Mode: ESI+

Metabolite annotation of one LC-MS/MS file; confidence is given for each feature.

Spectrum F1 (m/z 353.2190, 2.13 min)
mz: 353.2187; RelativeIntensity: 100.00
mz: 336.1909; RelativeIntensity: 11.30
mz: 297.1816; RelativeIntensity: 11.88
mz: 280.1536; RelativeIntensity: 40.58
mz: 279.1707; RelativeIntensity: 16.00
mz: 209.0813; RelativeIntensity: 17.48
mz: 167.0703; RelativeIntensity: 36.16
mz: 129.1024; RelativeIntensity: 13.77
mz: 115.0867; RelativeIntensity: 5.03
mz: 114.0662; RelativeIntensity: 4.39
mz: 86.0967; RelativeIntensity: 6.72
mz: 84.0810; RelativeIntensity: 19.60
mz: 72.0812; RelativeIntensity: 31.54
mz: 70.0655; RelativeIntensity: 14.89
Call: Best ion formula, uncertain: C17H29N4O4+. Another ion of the same compound would help confirm this. Estimated probability 0.51.
Annotated peaks: 353.2187 C17H29N4O4+ (precursor) | 336.1909 C17H26N3O4+ (NH3 lost) | 297.1816 C15H25N2O4+ (C2H4N2 lost) | 280.1536 C15H22NO4+ (C2H7N3 lost) | 279.1707 C15H23N2O3+ (C2H6N2O lost) | 209.0813 C11H13O4+ | 167.0703 C9H11O3+ | 129.1024 C6H13N2O+ | 115.0867 C5H11N2O+ | 114.0662 C4H8N3O+ | 86.0967 C5H12N+ | 84.0810 C5H10N+ | 72.0812 C4H10N+ | 70.0655 C4H8N+

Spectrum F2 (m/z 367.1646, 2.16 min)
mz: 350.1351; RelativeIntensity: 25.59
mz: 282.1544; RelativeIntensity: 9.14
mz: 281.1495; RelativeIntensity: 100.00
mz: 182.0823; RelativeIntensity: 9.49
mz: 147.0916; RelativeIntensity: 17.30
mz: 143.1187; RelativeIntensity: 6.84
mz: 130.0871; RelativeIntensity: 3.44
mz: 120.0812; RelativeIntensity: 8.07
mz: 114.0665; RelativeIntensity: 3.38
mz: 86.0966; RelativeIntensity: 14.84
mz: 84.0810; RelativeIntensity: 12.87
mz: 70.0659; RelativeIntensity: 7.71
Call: Formula only (level 4): ion C21H23N2O4+; adduct uncertain.
Annotated peaks: 182.0823 C9H12NO3+ | 147.0916 C9H11N2+ | 143.1187 C7H15N2O+ | 120.0812 C8H10N+ | 86.0966 C5H12N+ | 84.0810 C5H10N+ | 70.0659 C4H8N+

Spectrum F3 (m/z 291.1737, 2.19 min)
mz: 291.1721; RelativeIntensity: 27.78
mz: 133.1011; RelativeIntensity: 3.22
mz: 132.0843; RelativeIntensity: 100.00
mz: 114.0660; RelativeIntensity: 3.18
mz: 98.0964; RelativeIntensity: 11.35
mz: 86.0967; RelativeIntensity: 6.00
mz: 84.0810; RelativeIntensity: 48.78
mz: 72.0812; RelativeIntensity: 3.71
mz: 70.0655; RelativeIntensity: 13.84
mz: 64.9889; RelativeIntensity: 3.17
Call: Likely formula C13H26N2O3S ([M+H]+, ion C13H27N2O3S+). Likely class: Carboxylic acids and derivatives. Estimated probability 0.97.
Annotated peaks: 291.1721 C13H27N2O3S+ (precursor) | 132.0843 C6H14NS+ | 98.0964 C6H12N+ | 86.0967 C5H12N+ | 84.0810 C5H10N+ | 70.0655 C4H8N+

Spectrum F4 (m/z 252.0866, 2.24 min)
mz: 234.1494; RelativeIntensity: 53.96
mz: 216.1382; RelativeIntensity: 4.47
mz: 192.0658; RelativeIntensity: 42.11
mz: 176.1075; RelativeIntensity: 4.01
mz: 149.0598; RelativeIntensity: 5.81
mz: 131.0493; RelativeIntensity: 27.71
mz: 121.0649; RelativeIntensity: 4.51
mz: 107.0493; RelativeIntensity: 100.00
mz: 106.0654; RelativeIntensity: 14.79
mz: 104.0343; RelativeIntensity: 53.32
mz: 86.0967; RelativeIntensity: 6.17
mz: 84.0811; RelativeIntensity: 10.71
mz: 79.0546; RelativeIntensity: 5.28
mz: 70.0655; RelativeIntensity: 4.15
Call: Likely formula C12H13NO5 ([M+H]+, ion C12H14NO5+). Estimated probability 0.97.
Ranked candidates for C12H13NO5 [M+H]+: O=C(O)CC(=O)NC(CC(=O)O)c1ccccc1 (in silico) 0.17 | something else 0.83
Annotated peaks: 192.0658 C10H10NO3+ (C2H4O2 lost) | 149.0598 C9H9O2+ | 131.0493 C9H7O+ | 121.0649 C8H9O+ | 107.0493 C7H7O+ | 106.0654 C7H8N+ | 104.0343 C3H6NO3+ | 84.0811 C5H10N+ | 79.0546 C6H7+ | 70.0655 C4H8N+

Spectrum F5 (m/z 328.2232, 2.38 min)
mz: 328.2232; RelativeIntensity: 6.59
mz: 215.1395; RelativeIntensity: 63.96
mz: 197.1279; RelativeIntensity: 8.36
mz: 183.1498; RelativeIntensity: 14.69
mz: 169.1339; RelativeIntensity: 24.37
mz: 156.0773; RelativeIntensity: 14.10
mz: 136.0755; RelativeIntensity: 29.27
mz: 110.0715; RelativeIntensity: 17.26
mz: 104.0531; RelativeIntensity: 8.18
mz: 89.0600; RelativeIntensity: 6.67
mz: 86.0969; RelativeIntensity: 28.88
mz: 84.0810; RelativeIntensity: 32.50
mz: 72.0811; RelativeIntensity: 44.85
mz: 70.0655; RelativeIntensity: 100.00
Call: Likely formula C16H29N3O4 ([M+H]+, ion C16H30N3O4+). Estimated probability 0.95.
Annotated peaks: 328.2232 C16H30N3O4+ (precursor) | 215.1395 C10H19N2O3+ | 197.1279 C10H17N2O2+ | 183.1498 C10H19N2O+ | 169.1339 C9H17N2O+ | 156.0773 C6H10N3O2+ | 136.0755 C8H10NO+ | 110.0715 C5H8N3+ | 86.0969 C5H12N+ | 84.0810 C5H10N+ | 72.0811 C4H10N+ | 70.0655 C4H8N+

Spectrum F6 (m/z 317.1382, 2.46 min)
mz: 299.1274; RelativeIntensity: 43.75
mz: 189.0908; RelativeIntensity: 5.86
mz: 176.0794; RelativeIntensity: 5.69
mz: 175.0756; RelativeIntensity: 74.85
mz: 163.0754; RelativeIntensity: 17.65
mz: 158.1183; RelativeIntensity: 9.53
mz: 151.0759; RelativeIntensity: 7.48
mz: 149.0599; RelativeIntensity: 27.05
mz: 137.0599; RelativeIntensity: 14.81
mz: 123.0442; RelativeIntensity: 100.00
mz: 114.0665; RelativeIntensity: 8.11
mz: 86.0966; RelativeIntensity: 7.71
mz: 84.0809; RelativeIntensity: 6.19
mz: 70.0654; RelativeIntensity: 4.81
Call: Ion formula C18H21O5+; adduct and structure open. Estimated probability 1.00.
Annotated peaks: 299.1274 C18H19O4+ (H2O lost) | 189.0908 C12H13O2+ | 175.0756 C11H11O2+ | 163.0754 C10H11O2+ | 151.0759 C9H11O2+ | 149.0599 C9H9O2+ | 137.0599 C8H9O2+ | 123.0442 C7H7O2+

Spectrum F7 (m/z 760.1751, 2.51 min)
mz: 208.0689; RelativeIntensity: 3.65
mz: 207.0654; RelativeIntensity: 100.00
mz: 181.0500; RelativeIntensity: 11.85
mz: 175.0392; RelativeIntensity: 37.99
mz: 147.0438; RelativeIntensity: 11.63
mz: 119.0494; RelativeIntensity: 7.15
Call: Unknown.

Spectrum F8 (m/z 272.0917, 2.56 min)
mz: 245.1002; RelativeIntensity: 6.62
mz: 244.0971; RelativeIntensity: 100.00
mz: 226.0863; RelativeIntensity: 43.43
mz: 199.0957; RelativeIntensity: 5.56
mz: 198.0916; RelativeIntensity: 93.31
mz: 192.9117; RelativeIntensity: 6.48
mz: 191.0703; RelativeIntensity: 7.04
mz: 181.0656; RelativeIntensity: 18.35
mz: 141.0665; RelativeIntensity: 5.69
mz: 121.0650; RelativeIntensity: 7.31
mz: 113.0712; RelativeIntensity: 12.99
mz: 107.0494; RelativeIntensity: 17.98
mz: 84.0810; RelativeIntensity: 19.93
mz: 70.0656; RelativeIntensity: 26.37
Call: Likely formula C15H13NO4 ([M+H]+, ion C15H14NO4+). Estimated probability 0.73.
Annotated peaks: 244.0971 C14H14NO3+ (CO lost) | 226.0863 C14H12NO2+ (CH2O2 lost) | 198.0916 C13H12NO+ (C2H2O3 lost) | 191.0703 C11H11O3+ (C4H3NO lost) | 181.0656 C13H9O+ (C2H5NO3 lost) | 121.0650 C8H9O+ | 107.0494 C7H7O+ | 70.0656 C4H8N+

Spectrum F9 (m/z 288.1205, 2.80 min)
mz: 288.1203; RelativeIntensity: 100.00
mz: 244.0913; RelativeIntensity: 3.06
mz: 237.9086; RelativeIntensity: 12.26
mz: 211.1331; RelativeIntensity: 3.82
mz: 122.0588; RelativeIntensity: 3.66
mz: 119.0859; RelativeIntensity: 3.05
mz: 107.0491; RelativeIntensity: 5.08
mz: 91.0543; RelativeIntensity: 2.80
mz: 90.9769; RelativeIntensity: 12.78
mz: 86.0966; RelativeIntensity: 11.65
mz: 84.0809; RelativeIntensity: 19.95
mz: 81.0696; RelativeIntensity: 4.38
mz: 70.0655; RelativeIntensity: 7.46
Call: Ion formula C14H19NNaO4+; adduct and structure open. Estimated probability 0.91.
Annotated peaks: 288.1203 C14H19NNaO4+ (precursor) | 211.1331 C12H19O3+ (C2NNaO lost) | 119.0859 C9H11+ | 107.0491 C7H7O+ | 91.0543 C7H7+ | 86.0966 C5H12N+ | 84.0809 C5H10N+ | 81.0696 C6H9+ | 70.0655 C4H8N+

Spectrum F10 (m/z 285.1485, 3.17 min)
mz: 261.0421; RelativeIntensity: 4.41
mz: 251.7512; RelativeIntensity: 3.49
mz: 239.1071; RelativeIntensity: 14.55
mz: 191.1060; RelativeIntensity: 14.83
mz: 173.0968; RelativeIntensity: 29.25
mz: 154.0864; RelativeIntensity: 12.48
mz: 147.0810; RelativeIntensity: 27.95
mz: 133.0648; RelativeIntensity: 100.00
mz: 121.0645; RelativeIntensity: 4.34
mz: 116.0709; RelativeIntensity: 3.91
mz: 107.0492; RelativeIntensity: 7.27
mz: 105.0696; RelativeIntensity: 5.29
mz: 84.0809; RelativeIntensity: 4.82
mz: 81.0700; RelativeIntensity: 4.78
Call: Ion formula C18H21O3+; adduct and structure open. Estimated probability 1.00.
Annotated peaks: 239.1071 C16H15O2+ (C2H6O lost) | 191.1060 C12H15O2+ (C6H6O lost) | 173.0968 C12H13O+ | 147.0810 C10H11O+ | 133.0648 C9H9O+ | 121.0645 C8H9O+ | 107.0492 C7H7O+ | 105.0696 C8H9+ | 81.0700 C6H9+

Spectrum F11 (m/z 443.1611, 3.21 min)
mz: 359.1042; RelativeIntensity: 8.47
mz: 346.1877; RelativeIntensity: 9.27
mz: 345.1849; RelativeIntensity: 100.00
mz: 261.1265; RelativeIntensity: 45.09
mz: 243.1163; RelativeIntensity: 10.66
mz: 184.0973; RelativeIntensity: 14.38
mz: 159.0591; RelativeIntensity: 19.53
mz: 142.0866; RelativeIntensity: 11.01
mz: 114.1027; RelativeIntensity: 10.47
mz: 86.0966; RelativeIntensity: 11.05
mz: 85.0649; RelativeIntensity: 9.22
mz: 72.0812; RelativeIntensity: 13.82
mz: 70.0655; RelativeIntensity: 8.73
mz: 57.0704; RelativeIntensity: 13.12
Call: Likely formula C16H31N2O8PS ([M+H]+, ion C16H32N2O8PS+). Likely class: Carboxylic acids and derivatives. Estimated probability 0.92.
Annotated peaks: 359.1042 C11H24N2O7PS+ (C5H8O lost) | 345.1849 C16H29N2O4S+ (H3PO4 lost) | 243.1163 C11H19N2O2S+ | 184.0973 C9H14NO3+ | 159.0591 C6H11N2OS+ | 142.0866 C7H12NO2+ | 86.0966 C5H12N+ | 85.0649 C5H9O+ | 72.0812 C4H10N+ | 70.0655 C4H8N+ | 57.0704 C4H9+

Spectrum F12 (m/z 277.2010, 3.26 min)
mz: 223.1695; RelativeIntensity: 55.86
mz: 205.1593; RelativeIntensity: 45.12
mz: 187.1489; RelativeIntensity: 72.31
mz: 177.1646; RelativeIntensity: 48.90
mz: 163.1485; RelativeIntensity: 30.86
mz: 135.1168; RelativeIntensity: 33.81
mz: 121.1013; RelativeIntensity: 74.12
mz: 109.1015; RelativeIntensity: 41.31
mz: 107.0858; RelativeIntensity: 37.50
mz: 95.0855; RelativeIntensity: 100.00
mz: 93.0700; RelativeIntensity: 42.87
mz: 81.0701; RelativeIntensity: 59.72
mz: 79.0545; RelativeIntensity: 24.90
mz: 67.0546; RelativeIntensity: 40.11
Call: Likely formula C14H28O5 ([M+H]+, ion C14H29O5+). Estimated probability 1.00.
Annotated peaks: 223.1695 C14H23O2+ (3 H2O lost) | 205.1593 C14H21O+ (H8O4 lost) | 187.1489 C14H19+ (H10O5 lost) | 177.1646 C13H21+ | 163.1485 C12H19+ | 135.1168 C10H15+ | 121.1013 C9H13+ | 109.1015 C8H13+ | 107.0858 C8H11+ | 95.0855 C7H11+ | 93.0700 C7H9+ | 81.0701 C6H9+ | 79.0545 C6H7+ | 67.0546 C5H7+

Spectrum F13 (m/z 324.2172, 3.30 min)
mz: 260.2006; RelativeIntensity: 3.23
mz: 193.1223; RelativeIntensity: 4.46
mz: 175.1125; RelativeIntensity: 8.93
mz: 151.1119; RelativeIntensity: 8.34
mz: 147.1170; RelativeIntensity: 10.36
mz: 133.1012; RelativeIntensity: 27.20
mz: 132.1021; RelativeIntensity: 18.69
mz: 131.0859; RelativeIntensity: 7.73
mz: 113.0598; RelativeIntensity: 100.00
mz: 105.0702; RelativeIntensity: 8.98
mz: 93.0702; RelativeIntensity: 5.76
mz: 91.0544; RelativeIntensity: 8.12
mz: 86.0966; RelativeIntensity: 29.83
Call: Ion formula C18H30NO4+; adduct and structure open. Likely class: Carboxylic acids and derivatives. Estimated probability 1.00.
Annotated peaks: 193.1223 C12H17O2+ | 175.1125 C12H15O+ | 151.1119 C10H15O+ | 147.1170 C11H15+ | 133.1012 C10H13+ | 132.1021 C6H14NO2+ | 131.0859 C10H11+ | 113.0598 C6H9O2+ | 105.0702 C8H9+ | 93.0702 C7H9+ | 91.0544 C7H7+ | 86.0966 C5H12N+

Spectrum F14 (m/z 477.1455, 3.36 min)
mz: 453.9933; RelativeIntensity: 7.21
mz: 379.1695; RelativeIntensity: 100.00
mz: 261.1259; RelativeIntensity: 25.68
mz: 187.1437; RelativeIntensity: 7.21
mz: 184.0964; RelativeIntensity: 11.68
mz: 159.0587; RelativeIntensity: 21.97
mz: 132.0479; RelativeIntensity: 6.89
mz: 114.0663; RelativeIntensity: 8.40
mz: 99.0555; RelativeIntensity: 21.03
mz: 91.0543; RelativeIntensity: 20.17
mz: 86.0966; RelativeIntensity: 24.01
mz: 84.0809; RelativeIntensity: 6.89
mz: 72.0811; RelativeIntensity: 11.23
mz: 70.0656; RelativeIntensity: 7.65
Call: Likely formula C19H29N2O8PS ([M+H]+, ion C19H30N2O8PS+). Likely class: Carboxylic acids and derivatives. Estimated probability 0.93.
Ranked candidates for C19H29N2O8PS [M+H]+: CC(C)(COP(=O)(O)O)C(O)C(=O)NCCC(=O)NCCSC(=O)Cc1ccccc1 (in silico) 0.22 | something else 0.78
Annotated peaks: 379.1695 C19H27N2O4S+ (H3PO4 lost) | 187.1437 C9H19N2O2+ | 184.0964 C9H14NO3+ | 159.0587 C6H11N2OS+ | 132.0479 C5H10NOS+ | 99.0555 C4H7N2O+ | 91.0543 C7H7+ | 86.0966 C5H12N+ | 84.0809 C5H10N+ | 72.0811 C4H10N+ | 70.0656 C4H8N+

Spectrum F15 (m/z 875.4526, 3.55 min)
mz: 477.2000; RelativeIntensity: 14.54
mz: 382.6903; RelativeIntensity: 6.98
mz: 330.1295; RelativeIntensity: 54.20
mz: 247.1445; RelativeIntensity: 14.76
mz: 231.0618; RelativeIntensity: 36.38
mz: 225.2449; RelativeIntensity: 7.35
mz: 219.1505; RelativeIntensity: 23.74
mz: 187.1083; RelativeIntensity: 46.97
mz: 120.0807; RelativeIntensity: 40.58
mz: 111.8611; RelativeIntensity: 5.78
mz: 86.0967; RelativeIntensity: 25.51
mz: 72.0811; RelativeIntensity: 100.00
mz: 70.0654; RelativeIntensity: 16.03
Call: Likely formula C41H62N8O13 ([M+H]+, ion C41H63N8O13+). Likely class: Polypeptides. Estimated probability 0.93.
Annotated peaks: 247.1445 C14H19N2O2+ | 219.1505 C13H19N2O+ | 187.1083 C8H15N2O3+ | 120.0807 C8H10N+ | 86.0967 C5H12N+ | 72.0811 C4H10N+ | 70.0654 C4H8N+

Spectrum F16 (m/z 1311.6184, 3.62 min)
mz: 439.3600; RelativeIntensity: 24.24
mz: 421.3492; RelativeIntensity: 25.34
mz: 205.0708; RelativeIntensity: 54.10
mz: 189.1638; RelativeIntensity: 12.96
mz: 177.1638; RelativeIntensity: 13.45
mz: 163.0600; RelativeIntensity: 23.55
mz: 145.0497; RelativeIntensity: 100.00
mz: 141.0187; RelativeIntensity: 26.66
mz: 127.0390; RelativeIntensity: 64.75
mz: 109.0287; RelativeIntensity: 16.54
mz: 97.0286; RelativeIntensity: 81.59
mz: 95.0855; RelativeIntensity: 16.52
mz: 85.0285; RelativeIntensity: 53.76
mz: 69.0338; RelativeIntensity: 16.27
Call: Likely formula C61H98O30 ([M+H]+, ion C61H99O30+). Estimated probability 0.91.
Annotated peaks: 439.3600 C30H47O2+ | 421.3492 C30H45O+ | 205.0708 C8H13O6+ | 189.1638 C14H21+ | 177.1638 C13H21+ | 163.0600 C6H11O5+ | 145.0497 C6H9O4+ | 141.0187 C6H5O4+ | 127.0390 C6H7O3+ | 109.0287 C6H5O2+ | 97.0286 C5H5O2+ | 95.0855 C7H11+ | 85.0285 C4H5O2+ | 69.0338 C4H5O+

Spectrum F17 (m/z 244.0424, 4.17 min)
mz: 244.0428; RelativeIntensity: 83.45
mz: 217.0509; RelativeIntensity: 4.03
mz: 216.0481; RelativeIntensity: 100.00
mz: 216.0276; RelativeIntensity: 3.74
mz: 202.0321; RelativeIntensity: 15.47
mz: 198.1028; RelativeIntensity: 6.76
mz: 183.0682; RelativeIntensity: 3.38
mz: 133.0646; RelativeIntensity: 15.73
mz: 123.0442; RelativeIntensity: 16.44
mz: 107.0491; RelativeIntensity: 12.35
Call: Best ion formula, uncertain: C13H10NO2S+. Estimated probability 0.78.
Annotated peaks: 244.0428 C13H10NO2S+ (precursor) | 216.0481 C12H10NOS+ (CO lost) | 202.0321 C11H8NOS+ (C2H2O lost) | 123.0442 C7H7O2+ | 107.0491 C7H7O+

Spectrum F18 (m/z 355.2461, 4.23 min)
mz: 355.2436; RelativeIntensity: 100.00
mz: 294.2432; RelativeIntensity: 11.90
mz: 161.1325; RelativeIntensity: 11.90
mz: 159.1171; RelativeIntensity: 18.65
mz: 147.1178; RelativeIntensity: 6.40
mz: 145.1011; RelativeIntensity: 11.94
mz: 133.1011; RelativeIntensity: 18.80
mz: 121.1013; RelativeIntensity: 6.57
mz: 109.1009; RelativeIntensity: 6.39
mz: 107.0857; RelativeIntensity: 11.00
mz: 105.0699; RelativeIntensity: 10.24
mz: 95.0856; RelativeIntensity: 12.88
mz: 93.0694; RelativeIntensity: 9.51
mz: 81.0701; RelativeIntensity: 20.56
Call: [M+H]+ of C20H34O5; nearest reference CC1CCC2(CO)C(C(=O)O)=CCCC2C1(C)CCC(CO)CCO, or a close isomer. (Lipids and lipid-like molecules > Prenol lipids).
Annotated peaks: 161.1325 C12H17+ | 159.1171 C12H15+ | 147.1178 C11H15+ | 145.1011 C11H13+ | 133.1011 C10H13+ | 121.1013 C9H13+ | 109.1009 C8H13+ | 107.0857 C8H11+ | 105.0699 C8H9+ | 95.0856 C7H11+ | 93.0694 C7H9+ | 81.0701 C6H9+

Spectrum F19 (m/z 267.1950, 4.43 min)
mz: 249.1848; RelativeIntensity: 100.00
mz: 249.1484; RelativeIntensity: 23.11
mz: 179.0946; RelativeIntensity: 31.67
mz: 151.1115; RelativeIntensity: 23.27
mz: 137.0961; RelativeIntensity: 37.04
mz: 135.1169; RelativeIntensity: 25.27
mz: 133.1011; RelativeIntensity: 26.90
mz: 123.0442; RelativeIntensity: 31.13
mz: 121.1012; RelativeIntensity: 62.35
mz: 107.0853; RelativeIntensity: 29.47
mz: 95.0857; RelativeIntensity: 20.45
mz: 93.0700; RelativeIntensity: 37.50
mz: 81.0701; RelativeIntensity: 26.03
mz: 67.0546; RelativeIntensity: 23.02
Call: Ion formula C16H27O3+; adduct and structure open. Estimated probability 1.00.
Annotated peaks: 249.1848 C16H25O2+ (H2O lost) | 151.1115 C10H15O+ | 137.0961 C9H13O+ | 135.1169 C10H15+ | 133.1011 C10H13+ | 123.0442 C7H7O2+ | 121.1012 C9H13+ | 107.0853 C8H11+ | 95.0857 C7H11+ | 93.0700 C7H9+ | 81.0701 C6H9+ | 67.0546 C5H7+

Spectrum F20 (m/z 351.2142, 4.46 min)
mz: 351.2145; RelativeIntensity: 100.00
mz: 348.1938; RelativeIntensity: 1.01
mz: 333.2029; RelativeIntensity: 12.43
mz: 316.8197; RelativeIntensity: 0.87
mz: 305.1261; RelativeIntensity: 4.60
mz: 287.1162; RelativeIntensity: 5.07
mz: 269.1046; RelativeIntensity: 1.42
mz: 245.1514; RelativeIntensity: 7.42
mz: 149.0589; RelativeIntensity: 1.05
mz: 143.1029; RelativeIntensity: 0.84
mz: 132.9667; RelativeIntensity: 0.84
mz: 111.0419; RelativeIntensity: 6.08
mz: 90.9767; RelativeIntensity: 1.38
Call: Likely formula C18H32O5 ([M+Na]+, ion C18H32NaO5+). Estimated probability 0.97.
Annotated peaks: 351.2145 C18H32NaO5+ (precursor) | 333.2029 C18H30NaO4+ (H2O lost) | 245.1514 C14H22NaO2+ | 149.0589 C9H9O2+ | 111.0419 C4H8NaO2+

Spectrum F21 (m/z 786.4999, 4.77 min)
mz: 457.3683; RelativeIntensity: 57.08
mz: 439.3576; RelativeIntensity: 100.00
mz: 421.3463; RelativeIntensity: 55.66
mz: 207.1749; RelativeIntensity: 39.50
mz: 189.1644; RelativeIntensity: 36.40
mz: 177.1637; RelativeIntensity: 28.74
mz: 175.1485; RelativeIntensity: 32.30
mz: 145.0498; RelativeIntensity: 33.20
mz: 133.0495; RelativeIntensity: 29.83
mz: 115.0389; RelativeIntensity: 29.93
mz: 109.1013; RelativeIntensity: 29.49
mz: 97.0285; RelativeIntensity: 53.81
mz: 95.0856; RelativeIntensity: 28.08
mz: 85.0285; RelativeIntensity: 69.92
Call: Likely formula C41H68O13 ([M+NH4]+, ion C41H72NO13+). Likely class: Prenol lipids. Estimated probability 0.98.
Annotated peaks: 457.3683 C30H49O3+ | 439.3576 C30H47O2+ | 421.3463 C30H45O+ | 207.1749 C14H23O+ | 189.1644 C14H21+ | 177.1637 C13H21+ | 175.1485 C13H19+ | 145.0498 C6H9O4+ | 133.0495 C5H9O4+ | 115.0389 C5H7O3+ | 109.1013 C8H13+ | 97.0285 C5H5O2+ | 95.0856 C7H11+ | 85.0285 C4H5O2+

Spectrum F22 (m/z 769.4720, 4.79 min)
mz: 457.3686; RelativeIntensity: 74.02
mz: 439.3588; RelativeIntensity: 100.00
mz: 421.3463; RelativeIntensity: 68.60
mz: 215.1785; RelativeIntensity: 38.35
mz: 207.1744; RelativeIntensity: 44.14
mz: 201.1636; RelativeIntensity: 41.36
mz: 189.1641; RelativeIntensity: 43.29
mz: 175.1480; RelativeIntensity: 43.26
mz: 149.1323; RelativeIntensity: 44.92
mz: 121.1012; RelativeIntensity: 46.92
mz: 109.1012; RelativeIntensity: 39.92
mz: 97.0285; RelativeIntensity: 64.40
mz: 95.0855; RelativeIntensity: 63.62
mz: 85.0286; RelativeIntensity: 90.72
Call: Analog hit: Cauloside C | CC1(C)CCC2(C(=O)O)CCC3(C)C(=CCC4C5(C)CCC(OC6OCC(O)C(O)C6OC6OC(CO)C(O)C(O)C6O)C(C)(CO)C5CCC43C)C2C1 | [M+H]+ | delta +2.0157 | +H2. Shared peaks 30, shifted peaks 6. Ion C41H69O13+, neutral C41H68O13. Treat the relationship as a lead only.
Annotated peaks: 457.3686 C30H49O3+ | 439.3588 C30H47O2+ | 215.1785 C16H23+ | 207.1744 C14H23O+ | 201.1636 C15H21+ | 189.1641 C14H21+ | 175.1480 C13H19+ | 149.1323 C11H17+ | 121.1012 C9H13+ | 109.1012 C8H13+ | 97.0285 C5H5O2+ | 95.0855 C7H11+ | 85.0286 C4H5O2+

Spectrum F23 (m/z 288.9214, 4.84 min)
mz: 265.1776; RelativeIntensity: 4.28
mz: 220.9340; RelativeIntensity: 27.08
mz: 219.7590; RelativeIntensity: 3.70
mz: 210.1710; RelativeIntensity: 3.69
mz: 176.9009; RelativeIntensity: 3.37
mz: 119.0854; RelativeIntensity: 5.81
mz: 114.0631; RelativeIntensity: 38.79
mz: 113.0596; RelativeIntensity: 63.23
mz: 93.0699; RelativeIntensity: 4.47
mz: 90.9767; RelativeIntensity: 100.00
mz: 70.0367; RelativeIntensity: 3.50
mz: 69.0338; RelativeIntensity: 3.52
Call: Unassigned.

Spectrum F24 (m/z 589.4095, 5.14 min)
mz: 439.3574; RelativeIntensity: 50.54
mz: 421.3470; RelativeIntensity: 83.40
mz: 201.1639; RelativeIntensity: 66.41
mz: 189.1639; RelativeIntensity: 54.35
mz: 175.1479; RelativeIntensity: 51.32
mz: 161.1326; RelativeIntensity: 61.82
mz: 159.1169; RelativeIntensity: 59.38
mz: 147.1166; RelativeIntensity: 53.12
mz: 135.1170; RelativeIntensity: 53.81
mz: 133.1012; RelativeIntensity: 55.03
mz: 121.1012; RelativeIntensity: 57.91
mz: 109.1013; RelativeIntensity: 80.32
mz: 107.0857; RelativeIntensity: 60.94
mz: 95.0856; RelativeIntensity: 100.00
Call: Ion formula C35H57O7+; adduct and structure open. Likely class: Prenol lipids. Estimated probability 1.00.
Annotated peaks: 439.3574 C30H47O2+ | 421.3470 C30H45O+ | 201.1639 C15H21+ | 189.1639 C14H21+ | 175.1479 C13H19+ | 161.1326 C12H17+ | 159.1169 C12H15+ | 147.1166 C11H15+ | 135.1170 C10H15+ | 133.1012 C10H13+ | 121.1012 C9H13+ | 109.1013 C8H13+ | 107.0857 C8H11+ | 95.0856 C7H11+

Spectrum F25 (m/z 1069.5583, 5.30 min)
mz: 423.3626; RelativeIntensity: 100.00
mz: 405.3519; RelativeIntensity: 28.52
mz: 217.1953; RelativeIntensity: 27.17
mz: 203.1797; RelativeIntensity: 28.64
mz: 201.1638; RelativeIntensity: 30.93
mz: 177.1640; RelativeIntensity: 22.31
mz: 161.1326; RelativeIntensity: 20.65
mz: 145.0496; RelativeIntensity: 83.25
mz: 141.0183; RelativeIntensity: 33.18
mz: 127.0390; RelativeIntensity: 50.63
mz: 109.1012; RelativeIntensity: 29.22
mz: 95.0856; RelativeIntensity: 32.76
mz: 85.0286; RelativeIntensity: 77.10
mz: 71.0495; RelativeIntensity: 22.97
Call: [M+H]+ of C54H84O21: Soyasaponin bg, CC1=C(O)C(=O)CC(OC2CC(C)(C)CC3C4=CCC5C6(C)CCC(OC7OC(C(=O)O)C(O)C(O)C7OC7OC(CO)C(O)C(O)C7OC7OC(C)C(O)C(O)C7O)C(C)(CO)C6CCC5(C)C4(C)CCC23C)O1, or an isomer much like it. Estimated probability 0.90.
Ranked candidates: Soyasaponin bg, CC1=C(O)C(=O)CC(OC2CC(C)(C)CC3C4=CCC5C6(C)CCC(OC7OC(C(=O)O)C(O)C(O)C7OC7OC(CO)C(O)C(O)C7OC7OC(C)C(O)C(O)C7O)C(C)(CO)C6CCC5(C)C4(C)CCC23C)O1 as [M+H]+ 0.21 | Primulic acid, CC1OC(OC2C(OC3CCC4(C)C(CCC5(C)C4CC=C4C6CC(C)(C)CCC6(CO)C(O)CC45C)C3(C)C)OC(C(=O)O)C(OC3OC(COC4OC(CO)C(O)C(O)C4O)C(O)C(O)C3O)C2O)C(O)C(O)C1O as [M+H-2H2O]+ 0.03 | something else 0.76
Annotated peaks: 423.3626 C30H47O+ | 405.3519 C30H45+ | 217.1953 C16H25+ | 203.1797 C15H23+ | 201.1638 C15H21+ | 177.1640 C13H21+ | 161.1326 C12H17+ | 145.0496 C6H9O4+ | 141.0183 C6H5O4+ | 127.0390 C6H7O3+ | 109.1012 C8H13+ | 95.0856 C7H11+ | 85.0286 C4H5O2+ | 71.0495 C4H7O+

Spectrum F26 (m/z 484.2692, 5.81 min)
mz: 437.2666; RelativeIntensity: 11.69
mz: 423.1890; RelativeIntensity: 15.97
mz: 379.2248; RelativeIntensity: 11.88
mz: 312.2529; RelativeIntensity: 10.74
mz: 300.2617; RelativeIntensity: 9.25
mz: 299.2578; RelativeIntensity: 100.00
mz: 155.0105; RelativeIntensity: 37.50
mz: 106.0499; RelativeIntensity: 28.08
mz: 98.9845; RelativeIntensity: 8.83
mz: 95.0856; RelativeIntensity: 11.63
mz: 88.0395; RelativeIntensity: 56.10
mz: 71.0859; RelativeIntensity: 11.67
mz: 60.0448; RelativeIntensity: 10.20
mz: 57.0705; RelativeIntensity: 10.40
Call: [M+H]+ of LPS 15:0, C21H42NO9P. Estimated probability 0.93.
Annotated peaks: 379.2248 C18H36O6P+ | 312.2529 C18H34NO3+ | 299.2578 C18H35O3+ | 155.0105 C3H8O5P+ | 106.0499 C3H8NO3+ | 98.9845 H4O4P+ | 95.0856 C7H11+ | 88.0395 C3H6NO2+ | 71.0859 C5H11+ | 60.0448 C2H6NO+ | 57.0705 C4H9+

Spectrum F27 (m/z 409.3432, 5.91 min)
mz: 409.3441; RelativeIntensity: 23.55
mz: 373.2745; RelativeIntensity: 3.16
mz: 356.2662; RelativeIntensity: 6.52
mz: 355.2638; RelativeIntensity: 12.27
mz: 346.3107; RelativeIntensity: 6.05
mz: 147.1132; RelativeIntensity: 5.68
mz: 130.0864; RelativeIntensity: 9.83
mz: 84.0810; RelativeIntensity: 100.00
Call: Likely formula C24H44N2O3 ([M+H]+, ion C24H45N2O3+). Likely class: Carboxylic acids and derivatives. Estimated probability 0.96.
Annotated peaks: 409.3441 C24H45N2O3+ (precursor) | 346.3107 C23H40NO+ (CH5NO2 lost) | 147.1132 C6H15N2O2+ | 130.0864 C6H12NO2+ | 84.0810 C5H10N+

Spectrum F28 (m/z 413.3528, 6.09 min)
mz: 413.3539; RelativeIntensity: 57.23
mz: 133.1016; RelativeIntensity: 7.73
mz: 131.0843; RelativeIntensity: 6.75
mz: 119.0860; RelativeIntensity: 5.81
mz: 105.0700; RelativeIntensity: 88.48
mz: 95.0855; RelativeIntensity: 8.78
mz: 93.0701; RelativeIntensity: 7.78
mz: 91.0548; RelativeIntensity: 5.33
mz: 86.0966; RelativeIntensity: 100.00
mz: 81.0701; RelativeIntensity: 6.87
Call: Best ion formula, uncertain: C27H45N2O+. Estimated probability 0.61.
Annotated peaks: 413.3539 C27H45N2O+ (precursor) | 133.1016 C10H13+ | 119.0860 C9H11+ | 105.0700 C8H9+ | 95.0855 C7H11+ | 93.0701 C7H9+ | 91.0548 C7H7+ | 86.0966 C5H12N+ | 81.0701 C6H9+

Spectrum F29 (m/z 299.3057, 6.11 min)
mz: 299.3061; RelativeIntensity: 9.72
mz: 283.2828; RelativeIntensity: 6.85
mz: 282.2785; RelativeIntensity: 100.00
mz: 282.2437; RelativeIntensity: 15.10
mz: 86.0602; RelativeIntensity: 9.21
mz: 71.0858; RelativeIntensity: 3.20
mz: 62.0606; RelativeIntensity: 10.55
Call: Likely formula C18H38N2O ([M+H]+, ion C18H39N2O+). Estimated probability 0.84.
Ranked candidates for C18H38N2O [M+H]+: N-(2-aminoethyl)hexadecanamide, CCCCCCCCCCCCCCCC(=O)NCCN 0.45 | something else 0.55
Annotated peaks: 299.3061 C18H39N2O+ (precursor) | 282.2785 C18H36NO+ (NH3 lost) | 86.0602 C4H8NO+ | 62.0606 C2H8NO+

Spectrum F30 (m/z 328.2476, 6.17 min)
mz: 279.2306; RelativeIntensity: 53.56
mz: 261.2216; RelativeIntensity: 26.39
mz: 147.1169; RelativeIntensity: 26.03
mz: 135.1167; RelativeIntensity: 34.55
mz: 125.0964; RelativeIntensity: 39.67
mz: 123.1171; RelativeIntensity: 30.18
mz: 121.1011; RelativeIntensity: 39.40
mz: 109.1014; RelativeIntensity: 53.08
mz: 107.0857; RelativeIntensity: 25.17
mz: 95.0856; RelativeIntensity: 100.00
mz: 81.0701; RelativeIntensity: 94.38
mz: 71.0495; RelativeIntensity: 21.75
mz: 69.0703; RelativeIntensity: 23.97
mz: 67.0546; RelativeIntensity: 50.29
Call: Ion formula C18H34NO4+; adduct and structure open. Estimated probability 0.97.
Annotated peaks: 147.1169 C11H15+ | 135.1167 C10H15+ | 125.0964 C8H13O+ | 123.1171 C9H15+ | 121.1011 C9H13+ | 109.1014 C8H13+ | 107.0857 C8H11+ | 95.0856 C7H11+ | 81.0701 C6H9+ | 71.0495 C4H7O+ | 69.0703 C5H9+ | 67.0546 C5H7+

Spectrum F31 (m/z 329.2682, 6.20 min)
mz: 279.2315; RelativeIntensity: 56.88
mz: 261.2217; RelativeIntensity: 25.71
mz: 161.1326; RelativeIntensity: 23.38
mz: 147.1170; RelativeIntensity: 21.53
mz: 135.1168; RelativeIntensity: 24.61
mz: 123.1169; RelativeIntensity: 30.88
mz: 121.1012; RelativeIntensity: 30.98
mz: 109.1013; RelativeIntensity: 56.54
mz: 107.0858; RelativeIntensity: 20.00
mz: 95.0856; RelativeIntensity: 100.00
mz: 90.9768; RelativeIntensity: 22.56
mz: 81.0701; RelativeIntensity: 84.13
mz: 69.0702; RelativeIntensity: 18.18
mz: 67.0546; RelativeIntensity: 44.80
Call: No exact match. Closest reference: FA 18:1;O2 ([M+H]+ 315.2530), shifted by +14.0157 (+CH2). (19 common, 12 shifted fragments) That gives C19H36O4 ([M+H]+). The link is tentative.
Annotated peaks: 279.2315 C18H31O2+ (CH6O2 lost) | 261.2217 C18H29O+ (CH8O3 lost) | 161.1326 C12H17+ | 147.1170 C11H15+ | 135.1168 C10H15+ | 123.1169 C9H15+ | 121.1012 C9H13+ | 109.1013 C8H13+ | 107.0858 C8H11+ | 95.0856 C7H11+ | 81.0701 C6H9+ | 69.0702 C5H9+ | 67.0546 C5H7+

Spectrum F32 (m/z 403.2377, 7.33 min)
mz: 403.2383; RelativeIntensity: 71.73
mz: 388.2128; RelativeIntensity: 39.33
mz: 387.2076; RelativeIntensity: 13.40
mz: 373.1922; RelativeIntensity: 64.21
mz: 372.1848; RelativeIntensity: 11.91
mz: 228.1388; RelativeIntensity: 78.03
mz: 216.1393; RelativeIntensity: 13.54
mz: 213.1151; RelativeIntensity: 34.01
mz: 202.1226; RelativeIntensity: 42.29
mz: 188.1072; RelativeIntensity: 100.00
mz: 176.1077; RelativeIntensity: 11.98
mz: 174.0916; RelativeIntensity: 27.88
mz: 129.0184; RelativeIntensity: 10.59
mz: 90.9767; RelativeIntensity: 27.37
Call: Best ion formula, uncertain: C26H31N2O2+. Estimated probability 0.88.
Annotated peaks: 403.2383 C26H31N2O2+ (precursor) | 388.2128 C25H28N2O2+• | 387.2076 C25H27N2O2+ (CH4 lost) | 373.1922 C24H25N2O2+ (C2H6 lost) | 228.1388 C15H18NO+ | 216.1393 C14H18NO+ | 213.1151 C14H15NO+• | 202.1226 C13H16NO+ | 188.1072 C12H14NO+ | 176.1077 C11H14NO+ | 174.0916 C11H12NO+

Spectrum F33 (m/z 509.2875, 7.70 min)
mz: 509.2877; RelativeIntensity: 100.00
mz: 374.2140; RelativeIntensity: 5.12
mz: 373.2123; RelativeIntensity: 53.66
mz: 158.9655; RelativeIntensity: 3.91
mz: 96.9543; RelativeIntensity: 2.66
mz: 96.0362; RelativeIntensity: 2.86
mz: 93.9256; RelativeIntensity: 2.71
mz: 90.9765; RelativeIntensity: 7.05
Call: Ion formula C29H42NaO6+; adduct and structure open. Likely class: Prenol lipids. Another ion of the same compound would help confirm this. Estimated probability 0.98.
Annotated peaks: 509.2877 C29H42NaO6+ (precursor) | 373.2123 C24H30NaO2+
